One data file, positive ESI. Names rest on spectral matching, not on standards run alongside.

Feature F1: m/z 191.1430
> 70 %:
109.101 [C8H13+ (C5H6O lost)]; 135.080 [C9H11O+ (C4H8 lost)]; 191.143 [C13H19O+ (precursor)]
30–70 %:
105.070 [C8H9+ (C5H10O lost)]; 107.086 [C8H11+ (C5H8O lost)]; 109.065 [C7H9O+ (C6H10 lost)]; 121.101 [C9H13+ (C4H6O lost)]; 131.086 [C10H11+ (C3H8O lost)]; 133.101 [C10H13+ (C3H6O lost)]; 173.133 [C13H17+ (H2O lost)]
10–30 %:
67.055 [C5H7+]; 71.050 [C4H7O+]; 79.055 [C6H7+]; 81.071 [C6H9+]; 91.055 [C7H7+]; 93.070 [C7H9+ (C6H10O lost)]; 95.050 [C6H7O+ (C7H12 lost)]; 95.086 [C7H11+ (C6H8O lost)]; 123.081 [C8H11O+ (C5H8 lost)]; 145.101 [C11H13+ (C2H6O lost)]; 147.117 [C11H15+ (C2H4O lost)]; 149.096 [C10H13O+ (C3H6 lost)]
ID: Ion formula C13H19O+; adduct and structure open. Confidence 1.00. Energy setting: 27.5.
Structure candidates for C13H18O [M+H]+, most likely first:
  4-(2,6,6-trimethylcyclohex-2-en-1-ylidene)but-3-en-2-one, CC(=O)C=C=C1C(C)=CCCC1(C)C, p=0.23
  4-(6,6-dimethyl-2-bicyclo[3.1.1]hept-2-enyl)but-3-en-2-one, CC(=O)C=CC1=CCC2CC1C2(C)C, p=0.08
  none of these, p=0.69

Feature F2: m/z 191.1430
> 70 %:
191.143 [C13H19O+ (precursor)]
30–70 %:
107.086 [C8H11+ (C5H8O lost)]; 121.101 [C9H13+ (C4H6O lost)]; 173.132 [C13H17+ (H2O lost)]
10–30 %:
67.055 [C5H7+]; 69.071 [C5H9+]; 71.050 [C4H7O+]; 79.055 [C6H7+]; 81.071 [C6H9+]; 91.055 [C7H7+]; 93.070 [C7H9+ (C6H10O lost)]; 95.086 [C7H11+ (C6H8O lost)]; 97.065 [C6H9O+ (C7H10 lost)]; 105.070 [C8H9+ (C5H10O lost)]; 109.065 [C7H9O+ (C6H10 lost)]; 119.086 [C9H11+ (C4H8O lost)]; 131.086 [C10H11+ (C3H8O lost)]; 133.101 [C10H13+ (C3H6O lost)]; 135.080 [C9H11O+ (C4H8 lost)]; 145.101 [C11H13+ (C2H6O lost)]; 147.117 [C11H15+ (C2H4O lost)]; 149.132 [C11H17+ (C2H2O lost)]
ID: Ion formula C13H19O+; adduct and structure open. Confidence 1.00. Energy setting: 27.5.

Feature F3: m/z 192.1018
> 70 %:
131.049 [C9H7O+ (C2H7NO lost)]
30–70 %:
103.055 [C8H7+ (C3H7NO2 lost)]
ID: Ion formula C11H14NO2+; adduct and structure open. Confidence 1.00. Energy setting: 27.5.

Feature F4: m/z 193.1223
> 70 %:
105.070 [C8H9+ (C4H8O2 lost)]; 119.086 [C9H11+ (C3H6O2 lost)]
30–70 %:
57.034 [C3H5O+]; 81.034 [C5H5O+]; 91.055 [C7H7+]; 93.070 [C7H9+]; 121.065 [C8H9O+ (C4H8O lost)]; 133.065 [C9H9O+ (C3H8O lost)]; 133.101 [C10H13+ (C2H4O2 lost)]; 137.096 [C9H13O+ (C3H4O lost)]; 147.117 [C11H15+ (CH2O2 lost)]; 161.060; 175.112 [C12H15O+ (H2O lost)]; 178.026; 193.123 [C12H17O2+ (precursor)]
10–30 %:
67.055 [C5H7+]; 79.055 [C6H7+]; 81.070 [C6H9+]; 95.050 [C6H7O+ (C6H10O lost)]; 95.086 [C7H11+ (C5H6O2 lost)]; 109.102 [C8H13+ (C4H4O2 lost)]; 133.029
ID: Ion formula C12H17O2+; adduct and structure open. Confidence 1.00. Energy setting: 27.5.
Structure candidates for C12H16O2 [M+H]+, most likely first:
  CCC(=O)C=CC=CC=CC(=O)CC (in silico), p=0.11
  none of these, p=0.89

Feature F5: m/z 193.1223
> 70 %:
109.065 [C7H9O+ (C5H8O lost)]; 175.112 [C12H15O+ (H2O lost)]; 193.122 [C12H17O2+ (precursor)]
30–70 %:
81.071 [C6H9+]; 119.086 [C9H11+ (C3H6O2 lost)]; 151.112 [C10H15O+ (C2H2O lost)]
10–30 %:
57.034 [C3H5O+]; 79.055 [C6H7+]; 83.050 [C5H7O+]; 91.055 [C7H7+]; 105.070 [C8H9+ (C4H8O2 lost)]; 107.086 [C8H11+ (C4H6O2 lost)]; 123.081 [C8H11O+ (C4H6O lost)]; 133.101 [C10H13+ (C2H4O2 lost)]; 135.081 [C9H11O+ (C3H6O lost)]; 137.060 [C8H9O2+ (C4H8 lost)]; 137.096 [C9H13O+ (C3H4O lost)]; 147.117 [C11H15+ (CH2O2 lost)]; 160.088 [C11H12O+•]
≤ 10 %:
67.055 [C5H7+]; 95.050 [C6H7O+ (C6H10O lost)]; 95.086 [C7H11+ (C5H6O2 lost)]
ID: Ion formula C12H17O2+; adduct and structure open. Confidence 1.00. Energy setting: 27.5.
Structure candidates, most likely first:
  Jasmonic acid, CCC=CCC1C(=O)CCC1CC(=O)O as [M+H-H2O]+, p=0.07
  CC(O)C=CC1(O)C=CC(=O)CC1(C)C as [M+H-H2O]+, p=0.04
  4a,5-dimethyl-4,5,6,7-tetrahydronaphthalene-1,3-dione, CC1CCC=C2C(=O)CC(=O)CC21C as [M+H]+, p=0.03
  none of these, p=0.86

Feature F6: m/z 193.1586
> 70 %:
109.102 [C8H13+ (C5H8O lost)]; 119.086 [C9H11+ (C4H10O lost)]; 135.117 [C10H15+ (C3H6O lost)]; 193.159 [C13H21O+ (precursor)]
30–70 %:
67.055 [C5H7+]; 81.071 [C6H9+]; 95.086 [C7H11+ (C6H10O lost)]; 105.070 [C8H9+ (C5H12O lost)]; 107.086 [C8H11+ (C5H10O lost)]; 121.101 [C9H13+ (C4H8O lost)]; 123.081 [C8H11O+ (C5H10 lost)]; 133.101 [C10H13+ (C3H8O lost)]; 137.096 [C9H13O+ (C4H8 lost)]; 175.148 [C13H19+ (H2O lost)]
10–30 %:
55.055 [C4H7+]; 69.034 [C4H5O+]; 69.071 [C5H9+]; 83.050 [C5H7O+]; 91.055 [C7H7+]; 93.070 [C7H9+]; 109.065 [C7H9O+ (C6H12 lost)]; 149.133 [C11H17+ (C2H4O lost)]
ID: Ion formula C13H21O+; adduct and structure open. Confidence 1.00. Energy setting: 27.5.
Structure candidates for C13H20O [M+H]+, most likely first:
  Ionone, CC(=O)C=CC1C(C)=CCCC1(C)C, p=0.12
  none of these, p=0.88

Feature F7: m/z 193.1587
> 70 %:
109.065 [C7H9O+ (C6H12 lost)]
30–70 %:
95.050 [C6H7O+ (C7H14 lost)]; 107.086 [C8H11+ (C5H10O lost)]; 135.117 [C10H15+ (C3H6O lost)]; 175.148 [C13H19+ (H2O lost)]; 193.159 [C13H21O+ (precursor)]
10–30 %:
55.055 [C4H7+]; 67.055 [C5H7+]; 69.071 [C5H9+]; 71.050 [C4H7O+]; 81.071 [C6H9+]; 85.065 [C5H9O+]; 93.070 [C7H9+]; 95.086 [C7H11+ (C6H10O lost)]; 105.070 [C8H9+ (C5H12O lost)]; 109.101 [C8H13+ (C5H8O lost)]; 119.086 [C9H11+ (C4H10O lost)]; 123.117 [C9H15+ (C4H6O lost)]; 133.101 [C10H13+ (C3H8O lost)]; 137.096 [C9H13O+ (C4H8 lost)]
≤ 10 %:
121.101 [C9H13+ (C4H8O lost)]; 149.133 [C11H17+ (C2H4O lost)]
ID: Ion formula C13H21O+; adduct and structure open. Confidence 1.00. Energy setting: 27.5.
Structure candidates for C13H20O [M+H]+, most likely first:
  Ionone, CC(=O)C=CC1C(C)=CCCC1(C)C, p=0.39
  pseudoionone, CC(=O)C=CC=C(C)CCC=C(C)C, p=0.10
  7-methyl-4-propan-2-yl-1,3,3a,4,5,7a-hexahydroinden-2-one, CC1=CCC(C(C)C)C2CC(=O)CC12, p=0.04
  none of these, p=0.47

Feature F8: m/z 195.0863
> 70 %:
81.034 [C5H5O+]
30–70 %:
56.966; 57.034 [C3H5O+]; 109.029 [C6H5O2+ (CH10O4 lost)]; 119.019; 136.940
10–30 %:
55.019 [C3H3O+]; 60.045; 61.029 [C2H5O2+]; 69.034 [C4H5O+]; 71.050 [C4H7O+]; 73.029 [C3H5O2+]; 85.029 [C4H5O2+]; 100.025; 118.035; 131.019; 137.030; 145.035; 157.035; 161.029; 173.030; 185.030
ID: Ion formula C7H15O6+; adduct and structure open. Confidence 0.99. Energy setting: 27.5.
Structure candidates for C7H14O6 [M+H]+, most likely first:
  Methyl beta-galactoside, COC1OC(CO)C(O)C(O)C1O, p=0.07
  6-O-Methyl-galactopyranose, COCC1OC(O)C(O)C(O)C1O, p=0.05
  Quebrachitol, COC1C(O)C(O)C(O)C(O)C1O, p=0.04
  none of these, p=0.84

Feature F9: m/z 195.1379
> 70 %:
81.071 [C6H9+]
30–70 %:
67.055 [C5H7+]; 79.055 [C6H7+]; 93.070 [C7H9+]; 95.086 [C7H11+]; 135.117 [C10H15+ (C2H4O2 lost)]
10–30 %:
55.055 [C4H7+]; 69.071 [C5H9+]; 83.050 [C5H7O+]; 83.086 [C6H11+]; 91.055 [C7H7+]; 97.065 [C6H9O+ (C6H10O lost)]; 105.070 [C8H9+ (C4H10O2 lost)]; 107.086 [C8H11+ (C4H8O2 lost)]; 117.070 [C9H9+ (C3H10O2 lost)]; 131.086 [C10H11+ (C2H8O2 lost)]; 133.101 [C10H13+ (C2H6O2 lost)]; 149.133 [C11H17+ (CH2O2 lost)]; 159.117 [C12H15+ (2 H2O lost)]; 177.127 [C12H17O+ (H2O lost)]; 195.138 [C12H19O2+ (precursor)]
≤ 10 %:
81.034 [C5H5O+]
ID: Ion formula C12H19O2+; adduct and structure open. Confidence 1.00. Energy setting: 27.5.

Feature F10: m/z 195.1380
> 70 %:
93.070 [C7H9+]; 123.081 [C8H11O+ (C4H8O lost)]; 135.117 [C10H15+ (C2H4O2 lost)]
30–70 %:
56.966; 57.034 [C3H5O+]; 67.055 [C5H7+]; 69.071 [C5H9+]; 79.055 [C6H7+]; 81.071 [C6H9+]; 85.066 [C5H9O+]; 95.050 [C6H7O+]; 95.086 [C7H11+]; 107.050 [C7H7O+ (C5H12O lost)]; 107.086 [C8H11+ (C4H8O2 lost)]; 121.102 [C9H13+ (C3H6O2 lost)]; 135.081 [C9H11O+ (C3H8O lost)]; 145.028; 149.972; 163.039; 177.055; 177.127 [C12H17O+ (H2O lost)]; 195.138 [C12H19O2+ (precursor)]
ID: Ion formula C12H19O2+; adduct and structure open. Confidence 1.00. Energy setting: 27.5.

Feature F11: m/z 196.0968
> 70 %:
58.066 [C3H8N+]; 121.029 [C7H5O2+ (C3H9NO lost)]
30–70 %:
165.055 [C9H9O3+ (CH5N lost)]
10–30 %:
76.076 [C3H10NO+]
≤ 10 %:
150.969
ID: Ion C10H14NO3+, likely [M+H]+ of C10H13NO3; structure open. Confidence 0.99. Energy setting: 27.5.
Structure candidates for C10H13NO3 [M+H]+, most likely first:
  2-(methylamino)ethyl 2-hydroxybenzoate, CNCCOC(=O)c1ccccc1O, p=0.06
  2-hydroxy-N-(2-hydroxyethyl)-N-methylbenzamide, CN(CCO)C(=O)c1ccccc1O, p=0.04
  none of these, p=0.90

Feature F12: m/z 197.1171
> 70 %:
107.086 [C8H11+ (C3H6O3 lost)]
30–70 %:
133.101 [C10H13+ (CH2O2 + H2O lost)]; 197.117 [C11H17O3+ (precursor)]
10–30 %:
91.055 [C7H7+]; 105.070 [C8H9+ (C3H8O3 lost)]; 135.117 [C10H15+ (CH2O3 lost)]; 150.969; 161.096 [C11H13O+ (2 H2O lost)]; 173.985; 179.107 [C11H15O2+ (H2O lost)]
≤ 10 %:
70.959; 72.938; 93.070 [C7H9+]; 109.065 [C7H9O+ (C4H8O2 lost)]; 109.101 [C8H13+ (C3H4O3 lost)]; 111.985; 113.082; 119.086 [C9H11+ (C2H6O3 lost)]; 132.958; 137.060 [C8H9O2+ (C3H8O lost)]; 151.112 [C10H15O+ (CH2O2 lost)]; 155.974
ID: Tentative: Loliolide (C11H16O3, [M+H]+), CC1(C)CC(O)CC2(C)OC(=O)C=C12, or a close isomer. Energy setting: 27.5.

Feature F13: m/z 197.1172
> 70 %:
107.086 [C8H11+ (C3H6O3 lost)]; 133.101 [C10H13+ (CH2O2 + H2O lost)]; 179.107 [C11H15O2+ (H2O lost)]
30–70 %:
105.070 [C8H9+ (C3H8O3 lost)]; 135.117 [C10H15+ (CH2O3 lost)]; 161.096 [C11H13O+ (2 H2O lost)]; 197.117 [C11H17O3+ (precursor)]
10–30 %:
91.055 [C7H7+]; 93.070 [C7H9+]; 95.050 [C6H7O+]; 150.969; 173.985
≤ 10 %:
70.959; 79.055 [C6H7+]; 81.070 [C6H9+]; 109.065 [C7H9O+ (C4H8O2 lost)]; 109.102 [C8H13+ (C3H4O3 lost)]; 119.086 [C9H11+ (C2H6O3 lost)]; 121.065 [C8H9O+ (C3H8O2 lost)]; 132.958; 137.096 [C9H13O+ (C2H4O2 lost)]; 151.112 [C10H15O+ (CH2O2 lost)]
ID: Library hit: Loliolide; C11H16O3; [M+H]+; CC1(C)CC(O)CC2(C)OC(=O)C=C12. Energy setting: 27.5.

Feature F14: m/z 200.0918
> 70 %:
150.055 [C8H8NO2+ (CH6O2 lost)]
30–70 %:
122.060 [C7H8NO+ (C2H6O3 lost)]; 200.092 [C9H14NO4+ (precursor)]
10–30 %:
56.966; 94.066 [C6H8N+]; 95.050 [C6H7O+]; 98.976; 100.040 [C4H6NO2+]; 116.986; 132.044 [C8H6NO+ (CH8O3 lost)]; 134.996; 164.070 [C9H10NO2+ (2 H2O lost)]; 182.081 [C9H12NO3+ (H2O lost)]
≤ 10 %:
67.055 [C5H7+]; 79.055 [C6H7+]; 104.050 [C7H6N+ (C2H8O4 lost)]; 119.019; 126.055 [C6H8NO2+ (C3H6O2 lost)]; 136.076 [C8H10NO+ (CH2O2 + H2O lost)]; 144.998; 168.014; 177.024
ID: Ion formula C9H14NO4+; adduct and structure open. Confidence 0.99. Energy setting: 27.5.

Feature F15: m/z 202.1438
> 70 %:
84.081 [C5H10N+]; 156.138 [C9H18NO+ (CH2O2 lost)]; 202.144 [C10H20NO3+ (precursor)]
30–70 %:
130.086 [C6H12NO2+ (C4H8O lost)]
10–30 %:
55.055 [C4H7+]; 56.966; 57.034 [C3H5O+]; 73.066 [C4H9O+]; 84.045 [C4H6NO+]; 184.133 [C10H18NO2+ (H2O lost)]
≤ 10 %:
55.019 [C3H3O+]; 59.050 [C3H7O+]; 70.066 [C4H8N+]; 85.029 [C4H5O2+]; 110.097 [C7H12N+ (C3H8O3 lost)]; 114.055 [C5H8NO2+ (C5H12O lost)]; 119.019; 138.091 [C8H12NO+ (C2H8O2 lost)]; 138.128 [C9H16N+ (CH2O2 + H2O lost)]; 142.050; 156.102 [C8H14NO2+ (C2H6O lost)]; 171.029
ID: Ion C10H20NO3+, likely [M+H]+ of C10H19NO3; structure open. Confidence 0.97. Energy setting: 27.5.
Structure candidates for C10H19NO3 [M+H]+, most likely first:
  1-(3-hydroxybutan-2-yl)piperidine-2-carboxylic acid, CC(O)C(C)N1CCCCC1C(=O)O, p=0.23
  none of these, p=0.77

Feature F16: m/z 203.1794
> 70 %:
203.179 [C15H23+ (precursor)]
30–70 %:
81.071 [C6H9+]; 95.086 [C7H11+]; 105.070 [C8H9+ (C7H14 lost)]; 107.086 [C8H11+ (C7H12 lost)]; 109.102 [C8H13+ (C7H10 lost)]; 119.086 [C9H11+ (C6H12 lost)]; 147.117 [C11H15+ (C4H8 lost)]
10–30 %:
67.055 [C5H7+]; 93.070 [C7H9+]; 121.101 [C9H13+ (C6H10 lost)]; 133.101 [C10H13+ (C5H10 lost)]; 161.132 [C12H17+ (C3H6 lost)]; 175.148 [C13H19+ (C2H4 lost)]
≤ 10 %:
55.055 [C4H7+]; 69.071 [C5H9+]; 79.055 [C6H7+]; 84.045; 91.055 [C7H7+]; 97.029; 123.117 [C9H15+ (C6H8 lost)]; 126.055
ID: Ion formula C15H23+; adduct and structure open. Confidence 1.00. Energy setting: 27.5.

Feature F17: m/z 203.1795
> 70 %:
203.179 [C15H23+ (precursor)]
30–70 %:
95.086 [C7H11+]; 105.070 [C8H9+ (C7H14 lost)]; 107.086 [C8H11+ (C7H12 lost)]; 109.101 [C8H13+ (C7H10 lost)]; 119.086 [C9H11+ (C6H12 lost)]; 133.101 [C10H13+ (C5H10 lost)]; 147.117 [C11H15+ (C4H8 lost)]
10–30 %:
67.055 [C5H7+]; 69.071 [C5H9+]; 81.070 [C6H9+]; 91.055 [C7H7+]; 93.070 [C7H9+]; 121.101 [C9H13+ (C6H10 lost)]; 161.132 [C12H17+ (C3H6 lost)]; 175.148 [C13H19+ (C2H4 lost)]
≤ 10 %:
55.055 [C4H7+]; 79.055 [C6H7+]; 83.086 [C6H11+]; 123.117 [C9H15+ (C6H8 lost)]; 135.117 [C10H15+ (C5H8 lost)]; 145.101 [C11H13+ (C4H10 lost)]
ID: Ion formula C15H23+; adduct and structure open. Confidence 1.00. Energy setting: 27.5.

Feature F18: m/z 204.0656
> 70 %:
134.060 [C8H8NO+ (C3H2O2 lost)]; 162.055 [C9H8NO2+ (C2H2O lost)]
30–70 %:
204.066 [C11H10NO3+ (precursor)]
10–30 %:
56.966; 60.045; 96.045 [C5H6NO+]; 97.029 [C5H5O2+]; 106.065 [C7H8N+ (C4H2O3 lost)]; 114.055; 126.055; 130.065 [C9H8N+ (C2H2O3 lost)]; 158.060 [C10H8NO+ (CH2O2 lost)]; 158.080; 159.068 [C10H9NO+•]; 160.076 [C10H10NO+ (CO2 lost)]; 186.055 [C11H8NO2+ (H2O lost)]
≤ 10 %:
68.050 [C4H6N+]; 84.045 [C4H6NO+]; 115.055 [C9H7+ (C2H3NO3 lost)]; 131.049 [C9H7O+ (C2H3NO2 lost)]; 131.068; 132.081 [C9H10N+ (C2O3 lost)]
ID: Ion formula C11H10NO3+; adduct and structure open. Confidence 1.00. Energy setting: 27.5.

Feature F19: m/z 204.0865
> 70 %:
85.029 [C4H5O2+]; 97.029 [C5H5O2+]; 114.055 [C5H8NO2+ (C3H6O3 lost)]; 126.055 [C6H8NO2+ (C2H6O3 lost)]
30–70 %:
56.966; 57.034 [C3H5O+]; 60.045 [C2H6NO+]; 61.029 [C2H5O2+]; 68.050 [C4H6N+]; 69.034 [C4H5O+]; 73.029 [C3H5O2+]; 84.045 [C4H6NO+]; 96.045 [C5H6NO+]; 119.019; 131.019; 158.081 [C7H12NO3+ (CH2O2 lost)]; 161.029; 173.029; 204.087 [C8H14NO5+ (precursor)]
10–30 %:
55.019 [C3H3O+]; 98.061 [C5H8NO+]; 138.055 [C7H8NO2+ (CH6O3 lost)]
ID: Ion formula C8H14NO5+; adduct and structure open. Confidence 0.98. Energy setting: 27.5.

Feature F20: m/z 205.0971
> 70 %:
146.060 [C9H8NO+ (C2H5NO lost)]; 188.071 [C11H10NO2+ (NH3 lost)]
30–70 %:
118.065 [C8H8N+ (piece *c1c[nH]c2ccccc12)]
10–30 %:
132.081 [C9H10N+ (piece *Cc1c[nH]c2ccccc12)]; 144.081 [C10H10N+ (CH3NO2 lost)]; 159.092 [C10H11N2+ tryptophan immonium]
≤ 10 %:
117.070 [C9H9+ (C2H4N2O2 lost)]; 130.065 [C9H8N+ indolylmethyl (quinolinium)]; 142.065 [C10H8N+ (CH5NO2 lost)]; 143.073; 170.060 [C11H8NO+ (H2O + NH3 lost)]
ID: Putatively Tryptophan (C11H12N2O2, [M+H]+): NC(Cc1c[nH]c2ccccc12)C(=O)O Isomers are not excluded. Energy setting: 27.5.

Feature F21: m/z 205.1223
> 70 %:
205.122 [C13H17O2+ (precursor)]
30–70 %:
93.070 [C7H9+]; 121.065 [C8H9O+ (C5H8O lost)]; 145.065 [C10H9O+ (C3H8O lost)]; 159.117 [C12H15+ (CH2O2 lost)]; 163.112 [C11H15O+ (C2H2O lost)]; 177.127 [C12H17O+ (CO lost)]
10–30 %:
69.034 [C4H5O+]; 91.055 [C7H7+]; 105.070 [C8H9+]; 107.086 [C8H11+ (C5H6O2 lost)]; 115.054 [C9H7+ (C4H10O2 lost)]; 117.070 [C9H9+ (C4H8O2 lost)]; 119.086 [C9H11+ (C4H6O2 lost)]; 135.080 [C9H11O+ (C4H6O lost)]; 145.101 [C11H13+ (C2H4O2 lost)]; 147.080 [C10H11O+ (C3H6O lost)]; 149.023; 149.060 [C9H9O2+ (C4H8 lost)]; 172.088 [C12H12O+•]; 173.060; 187.112 [C13H15O+ (H2O lost)]
ID: Ion formula C13H17O2+; adduct and structure open. Confidence 1.00. Energy setting: 27.5.

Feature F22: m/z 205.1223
> 70 %:
121.065 [C8H9O+ (C5H8O lost)]
30–70 %:
93.070 [C7H9+]
10–30 %:
91.055 [C7H7+]; 205.122 [C13H17O2+ (precursor)]
≤ 10 %:
95.050 [C6H7O+]; 159.117
ID: Ion formula C13H17O2+; adduct and structure open. Confidence 1.00. Energy setting: 27.5.

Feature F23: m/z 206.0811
> 70 %:
120.081 [C8H10N+ (C3H2O3 lost)]
10–30 %:
103.055 [C8H7+]; 118.065 [C8H8N+ (C3H4O3 lost)]; 146.060 [C9H8NO+ (C2H4O2 lost)]
≤ 10 %:
91.055; 93.070; 188.070 [C11H10NO2+ (H2O lost)]; 206.081 [C11H12NO3+ (precursor)]
ID: Ion formula C11H12NO3+; adduct and structure open. Confidence 1.00. Energy setting: 27.5.
Structure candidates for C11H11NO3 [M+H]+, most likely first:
  3-(2,3-dihydroindol-1-yl)-3-oxopropanoic acid, O=C(O)CC(=O)N1CCc2ccccc21, p=0.12
  O=C(O)CC(=O)NC=Cc1ccccc1 (in silico), p=0.03
  none of these, p=0.85

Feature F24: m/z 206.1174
> 70 %:
58.066 [C3H8N+]; 131.049 [C9H7O+ (C3H9NO lost)]
30–70 %:
103.055 [C8H7+]
10–30 %:
175.075 [C11H11O2+ (CH5N lost)]
≤ 10 %:
76.076
ID: Ion C12H16NO2+, likely [M+H]+ of C12H15NO2; structure open. Confidence 0.93. Energy setting: 27.5.
Structure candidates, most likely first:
  2-aminopropyl 3-phenylprop-2-enoate, CC(N)COC(=O)C=Cc1ccccc1 as [M+H]+, p=0.12
  N-(2-hydroxyethyl)-N-methyl-3-phenylprop-2-enamide, CN(CCO)C(=O)C=Cc1ccccc1 as [M+H]+, p=0.06
  N-(3-hydroxypropyl)-3-phenylprop-2-enamide, O=C(C=Cc1ccccc1)NCCCO as [M+H]+, p=0.05
  Allyl cinnamate, C=CCOC(=O)C=Cc1ccccc1 as [M+NH4]+, p=0.04
  none of these, p=0.73

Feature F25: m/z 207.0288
> 70 %:
179.034 [C9H7O4+ (CO lost)]; 207.029 [C10H7O5+ (precursor)]
30–70 %:
107.050 [C7H7O+ (C3O4 lost)]; 133.029 [C8H5O2+ (C2H2O3 lost)]; 161.023 [C9H5O3+ (CH2O2 lost)]
10–30 %:
95.050; 105.034 [C7H5O+]; 123.044 [C7H7O2+ (C3O3 lost)]; 151.039 [C8H7O3+ (C2O2 lost)]; 189.018
≤ 10 %:
56.966; 67.055; 68.998 [C3HO2+]; 79.055; 91.055 [C7H7+]; 95.086; 109.029 [C6H5O2+ (C4H2O3 lost)]; 119.086; 135.044 [C8H7O2+ (C2O3 lost)]; 162.031; 163.039 [C9H7O3+ (CO2 lost)]; 165.018 [C8H5O4+ (C2H2O lost)]
ID: Ion formula C10H7O5+; adduct and structure open. Confidence 0.99. Energy setting: 27.5.

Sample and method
Organism listed for the study: Cheniella glauca
Acquired on: Q Exactive
Data set: Reference metabolome of Cheniella glauca, several tissues, redundant spectra removed
